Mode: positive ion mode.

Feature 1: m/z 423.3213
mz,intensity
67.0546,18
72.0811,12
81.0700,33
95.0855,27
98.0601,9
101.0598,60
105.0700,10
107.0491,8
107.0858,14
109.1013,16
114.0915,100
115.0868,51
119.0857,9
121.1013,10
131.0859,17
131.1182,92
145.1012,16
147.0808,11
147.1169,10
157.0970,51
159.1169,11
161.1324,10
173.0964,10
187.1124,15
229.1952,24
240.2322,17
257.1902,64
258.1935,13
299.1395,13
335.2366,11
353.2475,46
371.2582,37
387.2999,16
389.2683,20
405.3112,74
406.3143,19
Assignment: C24H43N2O4+; most likely C24H42N2O4 as [M+H]+. No structure assigned. It comes off at 253 s.
Peak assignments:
405.3112 C24H41N2O3+ (loss of H2O)
240.2322 C15H30NO+
229.1952 C17H25+
187.1124 C13H15O+
173.0964 C12H13O+
161.1324 C12H17+
159.1169 C12H15+
157.0970 C7H13N2O2+
147.1169 C11H15+
147.0808 C10H11O+
145.1012 C11H13+
131.1182 C6H15N2O+
131.0859 C10H11+
121.1013 C9H13+
119.0857 C9H11+
115.0868 C5H11N2O+
114.0915 C6H12NO+
109.1013 C8H13+
107.0858 C8H11+
107.0491 C7H7O+
105.0700 C8H9+
101.0598 C5H9O2+
98.0601 C5H8NO+
95.0855 C7H11+
81.0700 C6H9+
72.0811 C4H10N+
67.0546 C5H7+

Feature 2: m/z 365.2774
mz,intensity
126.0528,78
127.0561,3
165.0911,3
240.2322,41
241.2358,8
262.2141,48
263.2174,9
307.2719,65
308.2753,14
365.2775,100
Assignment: Lauramidopropyl betaine, CCCCCCCCCCCC(=O)NCCC[N+](C)(C)CC(=O)[O-] or a close isomer (C19H38N2O3, [M+Na]+). Likely class: Carboxylic acids and derivatives. It comes off at 254 s.
Peak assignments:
365.2775 C19H38N2NaO3+ precursor
307.2719 C17H36N2NaO+ (loss of C2H2O2)
262.2141 C15H29NNaO+
240.2322 C15H30NO+
165.0911 C10H13O2+
126.0528 C4H9NNaO2+
Possible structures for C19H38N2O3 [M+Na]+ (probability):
Lauramidopropyl betaine, CCCCCCCCCCCC(=O)NCCC[N+](C)(C)CC(=O)[O-]: 92%
other: 8%

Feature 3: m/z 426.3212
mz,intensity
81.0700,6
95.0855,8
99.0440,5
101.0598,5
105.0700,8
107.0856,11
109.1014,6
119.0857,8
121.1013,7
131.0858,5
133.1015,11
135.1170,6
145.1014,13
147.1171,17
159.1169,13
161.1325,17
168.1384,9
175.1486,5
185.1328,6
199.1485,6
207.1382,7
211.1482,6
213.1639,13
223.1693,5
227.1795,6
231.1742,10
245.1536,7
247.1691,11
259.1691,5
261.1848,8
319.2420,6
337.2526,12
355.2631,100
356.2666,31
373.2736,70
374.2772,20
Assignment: cholic acid, CC(CCC(=O)O)C1CCC2C3C(O)CC4CC(O)CCC4(C)C3CC(O)C12C or a close isomer (C24H40O5, [M+NH4]+). Likely class: Steroids and steroid derivatives. It comes off at 254 s.
Peak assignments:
373.2736 C24H37O3+ (loss of 2 H2O + NH3)
355.2631 C24H35O2+ (loss of H9NO3)
337.2526 C24H33O+ (loss of H11NO4)
231.1742 C16H23O+
227.1795 C17H23+
223.1693 C14H23O2+
213.1639 C16H21+
211.1482 C16H19+
207.1382 C13H19O2+
199.1485 C15H19+
185.1328 C14H17+
175.1486 C13H19+
168.1384 C10H18NO+
161.1325 C12H17+
159.1169 C12H15+
147.1171 C11H15+
145.1014 C11H13+
135.1170 C10H15+
133.1015 C10H13+
131.0858 C10H11+
121.1013 C9H13+
119.0857 C9H11+
109.1014 C8H13+
107.0856 C8H11+
105.0700 C8H9+
101.0598 C5H9O2+
99.0440 C5H7O2+
95.0855 C7H11+
81.0700 C6H9+
Possible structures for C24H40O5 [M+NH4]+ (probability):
cholic acid, CC(CCC(=O)O)C1CCC2C3C(O)CC4CC(O)CCC4(C)C3CC(O)C12C: 45%
Muricholic acid, CC(CCC(=O)O)C1CCC2C3C(O)C(O)C4CC(O)CCC4(C)C3CCC12C: 10%
CC(CCC(=O)O)C1C(O)CC2C3C(O)CC4CCCCC4(C)C3CC(O)C21C: 7%
CC(CCC(=O)O)C1CC(O)C2C3CCC4CC(O)CCC4(C)C3C(O)CC12C: 5%
1,3,12-Trihydroxycholan-24-oic acid, CC(CCC(=O)O)C1CCC2C3CCC4CC(O)CC(O)C4(C)C3CC(O)C12C: 4%
other: 29%

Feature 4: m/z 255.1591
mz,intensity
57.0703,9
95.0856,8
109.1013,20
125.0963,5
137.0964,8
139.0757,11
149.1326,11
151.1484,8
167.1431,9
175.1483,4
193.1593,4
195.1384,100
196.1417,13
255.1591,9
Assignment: The ion is C14H23O4+. It comes off at 254 s.
Peak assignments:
255.1591 C14H23O4+ precursor
195.1384 C12H19O2+ (loss of C2H4O2)
193.1593 C13H21O+ (loss of CH2O3)
175.1483 C13H19+ (loss of CH4O4)
167.1431 C11H19O+ (loss of C3H4O3)
151.1484 C11H19+
149.1326 C11H17+
139.0757 C8H11O2+
137.0964 C9H13O+
125.0963 C8H13O+
109.1013 C8H13+
95.0856 C7H11+
57.0703 C4H9+

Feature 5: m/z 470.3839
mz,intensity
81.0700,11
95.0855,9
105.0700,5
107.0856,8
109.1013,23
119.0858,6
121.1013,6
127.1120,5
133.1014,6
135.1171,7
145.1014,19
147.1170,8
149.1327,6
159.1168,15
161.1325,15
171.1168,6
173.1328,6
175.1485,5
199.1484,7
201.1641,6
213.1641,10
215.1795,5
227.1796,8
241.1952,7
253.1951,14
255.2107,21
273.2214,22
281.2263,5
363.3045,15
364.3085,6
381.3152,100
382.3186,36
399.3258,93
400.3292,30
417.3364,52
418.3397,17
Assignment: C27H52NO5+; most likely C27H48O5 as [M+NH4]+. No structure assigned. Likely class: Steroids and steroid derivatives. It comes off at 261 s.
Peak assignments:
417.3364 C27H45O3+ (loss of 2 H2O + NH3)
399.3258 C27H43O2+ (loss of H9NO3)
381.3152 C27H41O+ (loss of H11NO4)
255.2107 C19H27+
253.1951 C19H25+
241.1952 C18H25+
227.1796 C17H23+
215.1795 C16H23+
213.1641 C16H21+
201.1641 C15H21+
199.1484 C15H19+
175.1485 C13H19+
173.1328 C13H17+
171.1168 C13H15+
161.1325 C12H17+
159.1168 C12H15+
149.1327 C11H17+
147.1170 C11H15+
145.1014 C11H13+
135.1171 C10H15+
133.1014 C10H13+
127.1120 C8H15O+
121.1013 C9H13+
119.0858 C9H11+
109.1013 C8H13+
107.0856 C8H11+
105.0700 C8H9+
95.0855 C7H11+
81.0700 C6H9+
Possible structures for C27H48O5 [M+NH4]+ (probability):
5beta-Bufol, CC(CCCC(C)(O)CO)C1CCC2C3C(O)CC4CC(O)CCC4(C)C3CC(O)C12C: 14%
5b-Cholestane-3a,7a,12a,24,25-pentol, CC(CCC(O)C(C)(C)O)C1CCC2C3C(O)CC4CC(O)CCC4(C)C3CC(O)C12C: 8%
5b-Cholestane-3a,7a,12a,23R,25-pentol, CC(CC(O)CC(C)(C)O)C1CCC2C3C(O)CC4CC(O)CCC4(C)C3CC(O)C12C: 5%
5beta-cholestane-3alpha,7alpha,12alpha,24,26-pentol, CC(CO)C(O)CCC(C)C1CCC2C3C(O)CC4CC(O)CCC4(C)C3CC(O)C12C: 4%
other: 69%

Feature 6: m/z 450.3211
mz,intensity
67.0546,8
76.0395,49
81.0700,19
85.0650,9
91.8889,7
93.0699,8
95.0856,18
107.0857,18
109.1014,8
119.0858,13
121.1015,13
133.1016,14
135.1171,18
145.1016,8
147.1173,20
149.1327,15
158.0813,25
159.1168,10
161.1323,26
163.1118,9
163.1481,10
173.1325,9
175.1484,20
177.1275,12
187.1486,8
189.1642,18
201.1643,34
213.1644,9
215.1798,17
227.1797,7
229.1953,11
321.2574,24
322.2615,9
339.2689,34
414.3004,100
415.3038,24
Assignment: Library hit: Glycoursodeoxycholic acid; C26H43NO5; [M+H]+; CC(CCC(=O)NCC(=O)O)C1CCC2C3C(O)CC4CC(O)CCC4(C)C3CCC12C. Alternative with the same formula: glycodeoxycholic acid (CC(CCC(=O)NCC(=O)O)C1CCC2C3CCC4CC(O)CCC4(C)C3CC(O)C12C). Class: Steroids and steroid derivatives. It comes off at 261 s.
Peak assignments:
414.3004 C26H40NO3+ (loss of 2 H2O)
339.2689 C24H35O+
321.2574 C24H33+
229.1953 C17H25+
227.1797 C17H23+
215.1798 C16H23+
213.1644 C16H21+
201.1643 C15H21+
189.1642 C14H21+
187.1486 C14H19+
177.1275 C12H17O+
175.1484 C13H19+
173.1325 C13H17+
163.1481 C12H19+
163.1118 C11H15O+
161.1323 C12H17+
159.1168 C12H15+
158.0813 C7H12NO3+
149.1327 C11H17+
147.1173 C11H15+
145.1016 C11H13+
135.1171 C10H15+
133.1016 C10H13+
121.1015 C9H13+
119.0858 C9H11+
109.1014 C8H13+
107.0857 C8H11+
95.0856 C7H11+
93.0699 C7H9+
85.0650 C5H9O+
81.0700 C6H9+
76.0395 C2H6NO2+

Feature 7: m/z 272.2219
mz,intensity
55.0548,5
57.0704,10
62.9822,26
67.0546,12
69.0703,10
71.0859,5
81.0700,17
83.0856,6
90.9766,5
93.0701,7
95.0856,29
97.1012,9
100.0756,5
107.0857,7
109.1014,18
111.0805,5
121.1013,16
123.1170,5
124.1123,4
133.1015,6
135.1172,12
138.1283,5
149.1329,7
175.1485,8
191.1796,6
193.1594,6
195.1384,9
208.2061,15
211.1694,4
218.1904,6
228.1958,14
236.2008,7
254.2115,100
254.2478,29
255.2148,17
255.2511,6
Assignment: C15H30NO3+; most likely C15H29NO3 as [M+H]+. No structure assigned. It comes off at 262 s.
Peak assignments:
254.2115 C15H28NO2+ (loss of H2O)
236.2008 C15H26NO+ (loss of 2 H2O)
228.1958 C13H26NO2+ (loss of C2H4O)
218.1904 C15H24N+ (loss of 3 H2O)
211.1694 C13H23O2+ (loss of C2H7NO)
208.2061 C14H26N+ (loss of CH2O2 + H2O)
195.1384 C12H19O2+ (loss of C3H11NO)
193.1594 C13H21O+ (loss of C2H9NO2)
191.1796 C14H23+ (loss of CH7NO3)
175.1485 C13H19+ (loss of C2H11NO3)
149.1329 C11H17+
138.1283 C9H16N+
135.1172 C10H15+
133.1015 C10H13+
124.1123 C8H14N+
123.1170 C9H15+
121.1013 C9H13+
111.0805 C7H11O+
109.1014 C8H13+
107.0857 C8H11+
100.0756 C5H10NO+
97.1012 C7H13+
95.0856 C7H11+
93.0701 C7H9+
83.0856 C6H11+
81.0700 C6H9+
71.0859 C5H11+
69.0703 C5H9+
67.0546 C5H7+
57.0704 C4H9+
55.0548 C4H7+

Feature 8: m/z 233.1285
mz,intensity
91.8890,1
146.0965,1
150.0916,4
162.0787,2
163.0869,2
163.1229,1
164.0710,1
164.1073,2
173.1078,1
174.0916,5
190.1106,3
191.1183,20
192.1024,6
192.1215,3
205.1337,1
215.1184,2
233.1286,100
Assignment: The ion is C13H17N2O2+. It comes off at 262 s.
Peak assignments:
233.1286 C13H17N2O2+ precursor
215.1184 C13H15N2O+ (loss of H2O)
205.1337 C12H17N2O+ (loss of CO)
192.1024 C11H14NO2+ (loss of C2H3N)
191.1183 C11H15N2O+ (loss of C2H2O)
190.1106 C11H14N2O+•
174.0916 C11H12NO+ (loss of C2H5NO)
173.1078 C11H13N2+ (loss of C2H4O2)
164.1073 C10H14NO+ (loss of C3H3NO)
164.0710 C9H10NO2+ (loss of C4H7N)
163.1229 C10H15N2+ (loss of C3H2O2)
163.0869 C9H11N2O+ (loss of C4H6O)
150.0916 C9H12NO+ (loss of C4H5NO)
146.0965 C10H12N+ (loss of C3H5NO2)

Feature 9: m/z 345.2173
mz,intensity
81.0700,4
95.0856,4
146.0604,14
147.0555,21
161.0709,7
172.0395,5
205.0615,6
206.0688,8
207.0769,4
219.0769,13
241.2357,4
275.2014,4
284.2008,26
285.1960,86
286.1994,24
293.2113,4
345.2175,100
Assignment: C20H29N2O3+; most likely C20H28N2O3 as [M+H]+. No structure assigned. It comes off at 263 s.
Peak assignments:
345.2175 C20H29N2O3+ precursor
285.1960 C18H25N2O+ (loss of C2H4O2)
284.2008 C19H26NO+ (loss of CH3NO2)
275.2014 C18H27O2+ (loss of C2H2N2O)
219.0769 C11H11N2O3+
207.0769 C10H11N2O3+
205.0615 C10H9N2O3+
172.0395 C10H6NO2+
161.0709 C9H9N2O+
147.0555 C8H7N2O+
146.0604 C9H8NO+
95.0856 C7H11+
81.0700 C6H9+

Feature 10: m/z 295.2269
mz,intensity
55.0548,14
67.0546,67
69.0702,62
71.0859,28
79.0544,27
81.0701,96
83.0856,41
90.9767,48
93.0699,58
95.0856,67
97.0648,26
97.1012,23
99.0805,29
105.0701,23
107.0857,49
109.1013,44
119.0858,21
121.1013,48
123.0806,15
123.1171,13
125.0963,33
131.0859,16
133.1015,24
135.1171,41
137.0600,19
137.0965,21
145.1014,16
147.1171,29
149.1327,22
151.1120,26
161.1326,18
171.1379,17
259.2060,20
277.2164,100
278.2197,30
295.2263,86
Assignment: The ion is C18H31O3+. It comes off at 266 s.
Peak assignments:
295.2263 C18H31O3+ precursor
277.2164 C18H29O2+ (loss of H2O)
259.2060 C18H27O+ (loss of 2 H2O)
171.1379 C10H19O2+
161.1326 C12H17+
151.1120 C10H15O+
149.1327 C11H17+
147.1171 C11H15+
145.1014 C11H13+
137.0965 C9H13O+
137.0600 C8H9O2+
135.1171 C10H15+
133.1015 C10H13+
131.0859 C10H11+
125.0963 C8H13O+
123.1171 C9H15+
123.0806 C8H11O+
121.1013 C9H13+
119.0858 C9H11+
109.1013 C8H13+
107.0857 C8H11+
105.0701 C8H9+
99.0805 C6H11O+
97.1012 C7H13+
97.0648 C6H9O+
95.0856 C7H11+
93.0699 C7H9+
83.0856 C6H11+
81.0701 C6H9+
79.0544 C6H7+
71.0859 C5H11+
69.0702 C5H9+
67.0546 C5H7+
55.0548 C4H7+

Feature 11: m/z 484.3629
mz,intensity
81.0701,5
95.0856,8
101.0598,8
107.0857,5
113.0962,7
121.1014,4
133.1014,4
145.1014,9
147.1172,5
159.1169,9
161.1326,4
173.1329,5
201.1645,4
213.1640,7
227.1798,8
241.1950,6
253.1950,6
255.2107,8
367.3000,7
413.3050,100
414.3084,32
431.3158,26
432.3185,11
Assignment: C27H50NO6+; most likely C27H46O6 as [M+NH4]+. No structure assigned. Likely class: Steroids and steroid derivatives. It comes off at 269 s.
Peak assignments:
431.3158 C27H43O4+ (loss of 2 H2O + NH3)
413.3050 C27H41O3+ (loss of H9NO3)
367.3000 C26H39O+
255.2107 C19H27+
253.1950 C19H25+
241.1950 C18H25+
227.1798 C17H23+
213.1640 C16H21+
201.1645 C15H21+
173.1329 C13H17+
161.1326 C12H17+
159.1169 C12H15+
147.1172 C11H15+
145.1014 C11H13+
133.1014 C10H13+
121.1014 C9H13+
113.0962 C7H13O+
107.0857 C8H11+
101.0598 C5H9O2+
95.0856 C7H11+
81.0701 C6H9+
Possible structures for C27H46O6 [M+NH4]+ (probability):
CC(CCC(O)C(C)C(=O)O)C1CCC2C3C(O)CC4CC(O)CCC4(C)C3CC(O)C12C: 13%
CC(CCCC(C)(O)C(=O)O)C1CCC2C3C(O)CC4CC(O)CCC4(C)C3CC(O)C12C: 11%
CC(CCC(O)C(C)C(=O)O)C1C(O)CC2C3C(O)CC4CC(O)CCC4(C)C3CCC21C: 3%
other: 73%

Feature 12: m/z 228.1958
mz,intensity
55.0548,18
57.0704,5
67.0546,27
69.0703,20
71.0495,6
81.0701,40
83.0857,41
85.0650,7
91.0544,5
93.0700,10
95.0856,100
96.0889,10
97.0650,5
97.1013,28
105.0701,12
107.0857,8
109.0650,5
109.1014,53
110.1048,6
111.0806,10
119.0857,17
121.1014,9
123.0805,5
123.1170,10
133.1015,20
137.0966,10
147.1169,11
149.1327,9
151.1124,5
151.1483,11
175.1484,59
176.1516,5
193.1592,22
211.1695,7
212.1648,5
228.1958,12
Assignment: The ion is C13H26NO2+. Likely class: Fatty Acyls. It comes off at 269 s.
Peak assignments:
228.1958 C13H26NO2+ precursor
212.1648 C12H22NO2+ (loss of CH4)
211.1695 C13H23O2+ (loss of NH3)
193.1592 C13H21O+ (loss of H2O + NH3)
175.1484 C13H19+ (loss of 2 H2O + NH3)
151.1483 C11H19+ (loss of C2H7NO2)
151.1124 C10H15O+ (loss of C3H11NO)
149.1327 C11H17+ (loss of C2H9NO2)
147.1169 C11H15+ (loss of C2H11NO2)
133.1015 C10H13+ (loss of C3H13NO2)
123.1170 C9H15+
123.0805 C8H11O+
121.1014 C9H13+
119.0857 C9H11+
111.0806 C7H11O+
109.1014 C8H13+
109.0650 C7H9O+
107.0857 C8H11+
105.0701 C8H9+
97.1013 C7H13+
97.0650 C6H9O+
95.0856 C7H11+
93.0700 C7H9+
91.0544 C7H7+
85.0650 C5H9O+
83.0857 C6H11+
81.0701 C6H9+
71.0495 C4H7O+
69.0703 C5H9+
67.0546 C5H7+
57.0704 C4H9+
55.0548 C4H7+

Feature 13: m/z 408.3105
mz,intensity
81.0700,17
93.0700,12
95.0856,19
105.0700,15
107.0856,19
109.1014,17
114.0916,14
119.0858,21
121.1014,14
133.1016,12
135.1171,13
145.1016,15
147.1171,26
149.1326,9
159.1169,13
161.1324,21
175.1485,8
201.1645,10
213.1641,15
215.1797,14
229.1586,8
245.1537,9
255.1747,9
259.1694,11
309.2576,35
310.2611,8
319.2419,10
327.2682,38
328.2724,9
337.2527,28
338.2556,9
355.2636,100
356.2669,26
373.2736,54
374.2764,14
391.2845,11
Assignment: The ion is C24H42NO4+. Likely class: Steroids and steroid derivatives. It comes off at 270 s.
Peak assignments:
391.2845 C24H39O4+ (loss of NH3)
373.2736 C24H37O3+ (loss of H2O + NH3)
355.2636 C24H35O2+ (loss of 2 H2O + NH3)
337.2527 C24H33O+ (loss of H9NO3)
327.2682 C23H35O+ (loss of CH7NO3)
319.2419 C24H31+ (loss of H11NO4)
309.2576 C23H33+ (loss of CH9NO4)
215.1797 C16H23+
213.1641 C16H21+
201.1645 C15H21+
175.1485 C13H19+
161.1324 C12H17+
159.1169 C12H15+
149.1326 C11H17+
147.1171 C11H15+
145.1016 C11H13+
135.1171 C10H15+
133.1016 C10H13+
121.1014 C9H13+
119.0858 C9H11+
109.1014 C8H13+
107.0856 C8H11+
105.0700 C8H9+
95.0856 C7H11+
93.0700 C7H9+
81.0700 C6H9+

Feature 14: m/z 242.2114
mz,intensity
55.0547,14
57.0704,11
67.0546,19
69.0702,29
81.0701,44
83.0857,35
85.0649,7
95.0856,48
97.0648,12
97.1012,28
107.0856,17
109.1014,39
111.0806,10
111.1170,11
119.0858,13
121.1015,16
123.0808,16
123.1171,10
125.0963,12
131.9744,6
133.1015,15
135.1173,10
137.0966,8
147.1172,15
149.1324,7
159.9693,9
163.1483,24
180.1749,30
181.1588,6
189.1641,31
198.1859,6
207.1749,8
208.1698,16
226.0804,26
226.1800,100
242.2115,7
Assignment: The ion is C14H28NO2+. It comes off at 271 s.
Peak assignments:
242.2115 C14H28NO2+ precursor
226.1800 C13H24NO2+ (loss of CH4)
208.1698 C13H22NO+ (loss of CH6O)
207.1749 C14H23O+ (loss of H2O + NH3)
198.1859 C12H24NO+ (loss of C2H4O)
189.1641 C14H21+ (loss of 2 H2O + NH3)
181.1588 C12H21O+ (loss of C2H7NO)
180.1749 C12H22N+ (loss of C2H6O2)
163.1483 C12H19+ (loss of C2H9NO2)
149.1324 C11H17+ (loss of C3H11NO2)
147.1172 C11H15+ (loss of C3H13NO2)
133.1015 C10H13+
125.0963 C8H13O+
123.1171 C9H15+
123.0808 C8H11O+
121.1015 C9H13+
119.0858 C9H11+
111.1170 C8H15+
111.0806 C7H11O+
109.1014 C8H13+
107.0856 C8H11+
97.1012 C7H13+
97.0648 C6H9O+
95.0856 C7H11+
85.0649 C5H9O+
83.0857 C6H11+
81.0701 C6H9+
69.0702 C5H9+
67.0546 C5H7+
57.0704 C4H9+
55.0547 C4H7+

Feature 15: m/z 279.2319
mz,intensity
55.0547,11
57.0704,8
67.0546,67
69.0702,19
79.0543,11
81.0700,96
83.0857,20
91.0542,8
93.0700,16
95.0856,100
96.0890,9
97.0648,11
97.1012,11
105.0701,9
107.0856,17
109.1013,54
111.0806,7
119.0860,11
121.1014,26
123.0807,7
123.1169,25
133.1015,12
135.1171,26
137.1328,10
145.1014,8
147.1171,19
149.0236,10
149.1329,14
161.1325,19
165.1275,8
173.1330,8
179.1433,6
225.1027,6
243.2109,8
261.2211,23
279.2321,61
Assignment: The ion is C18H31O2+. Likely class: Fatty Acyls. It comes off at 276 s.
Peak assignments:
279.2321 C18H31O2+ precursor
261.2211 C18H29O+ (loss of H2O)
243.2109 C18H27+ (loss of 2 H2O)
179.1433 C12H19O+
165.1275 C11H17O+
161.1325 C12H17+
149.1329 C11H17+
147.1171 C11H15+
145.1014 C11H13+
137.1328 C10H17+
135.1171 C10H15+
133.1015 C10H13+
123.1169 C9H15+
123.0807 C8H11O+
121.1014 C9H13+
119.0860 C9H11+
111.0806 C7H11O+
109.1013 C8H13+
107.0856 C8H11+
105.0701 C8H9+
97.1012 C7H13+
97.0648 C6H9O+
95.0856 C7H11+
93.0700 C7H9+
91.0542 C7H7+
83.0857 C6H11+
81.0700 C6H9+
79.0543 C6H7+
69.0702 C5H9+
67.0546 C5H7+
57.0704 C4H9+
55.0547 C4H7+

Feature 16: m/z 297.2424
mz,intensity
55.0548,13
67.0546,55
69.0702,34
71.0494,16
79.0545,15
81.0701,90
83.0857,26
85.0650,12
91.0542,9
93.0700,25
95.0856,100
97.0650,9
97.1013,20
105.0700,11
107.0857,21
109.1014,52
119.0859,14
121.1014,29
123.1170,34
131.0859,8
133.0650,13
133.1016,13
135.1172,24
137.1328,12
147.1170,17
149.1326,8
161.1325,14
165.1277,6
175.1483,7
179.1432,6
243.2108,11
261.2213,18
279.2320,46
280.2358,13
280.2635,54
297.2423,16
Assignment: The ion is C18H33O3+. It comes off at 277 s.
Peak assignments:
297.2423 C18H33O3+ precursor
279.2320 C18H31O2+ (loss of H2O)
261.2213 C18H29O+ (loss of 2 H2O)
243.2108 C18H27+ (loss of 3 H2O)
179.1432 C12H19O+
165.1277 C11H17O+
161.1325 C12H17+
149.1326 C11H17+
147.1170 C11H15+
137.1328 C10H17+
135.1172 C10H15+
133.1016 C10H13+
133.0650 C9H9O+
131.0859 C10H11+
123.1170 C9H15+
121.1014 C9H13+
119.0859 C9H11+
109.1014 C8H13+
107.0857 C8H11+
105.0700 C8H9+
97.1013 C7H13+
97.0650 C6H9O+
95.0856 C7H11+
93.0700 C7H9+
91.0542 C7H7+
85.0650 C5H9O+
83.0857 C6H11+
81.0701 C6H9+
79.0545 C6H7+
71.0494 C4H7O+
69.0702 C5H9+
67.0546 C5H7+
55.0548 C4H7+

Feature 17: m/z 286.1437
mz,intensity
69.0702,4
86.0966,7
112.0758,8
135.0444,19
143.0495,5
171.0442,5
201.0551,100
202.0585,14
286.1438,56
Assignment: Piperine, C17H19NO3, [M+H]+, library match (level 2). SMILES O=C(C=CC=Cc1ccc2c(c1)OCO2)N1CCCCC1. (Alkaloids and derivatives). It comes off at 277 s.
Peak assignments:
286.1438 C17H20NO3+ precursor
201.0551 C12H9O3+ from *C(=O)C=CC=Cc1ccc2c(c1)OCO2
171.0442 C11H7O2+
143.0495 C10H7O+
135.0444 C8H7O2+
112.0758 C6H10NO+ from *C(=O)N1CCCCC1
86.0966 C5H12N+ from *N1CCCCC1
69.0702 C5H9+

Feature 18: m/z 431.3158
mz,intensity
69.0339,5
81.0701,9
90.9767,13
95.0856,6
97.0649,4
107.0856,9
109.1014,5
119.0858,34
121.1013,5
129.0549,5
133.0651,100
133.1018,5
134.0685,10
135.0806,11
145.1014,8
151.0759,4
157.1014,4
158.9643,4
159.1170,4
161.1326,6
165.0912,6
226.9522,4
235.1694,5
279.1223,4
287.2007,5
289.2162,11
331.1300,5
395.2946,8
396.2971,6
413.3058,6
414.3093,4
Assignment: The ion is C27H43O4+. It comes off at 284 s.
Peak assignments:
413.3058 C27H41O3+ (loss of H2O)
395.2946 C27H39O2+ (loss of 2 H2O)
289.2162 C19H29O2+
287.2007 C19H27O2+
235.1694 C15H23O2+
165.0912 C10H13O2+
161.1326 C12H17+
159.1170 C12H15+
157.1014 C12H13+
151.0759 C9H11O2+
145.1014 C11H13+
135.0806 C9H11O+
133.1018 C10H13+
133.0651 C9H9O+
129.0549 C6H9O3+
121.1013 C9H13+
119.0858 C9H11+
109.1014 C8H13+
107.0856 C8H11+
97.0649 C6H9O+
95.0856 C7H11+
81.0701 C6H9+
69.0339 C4H5O+
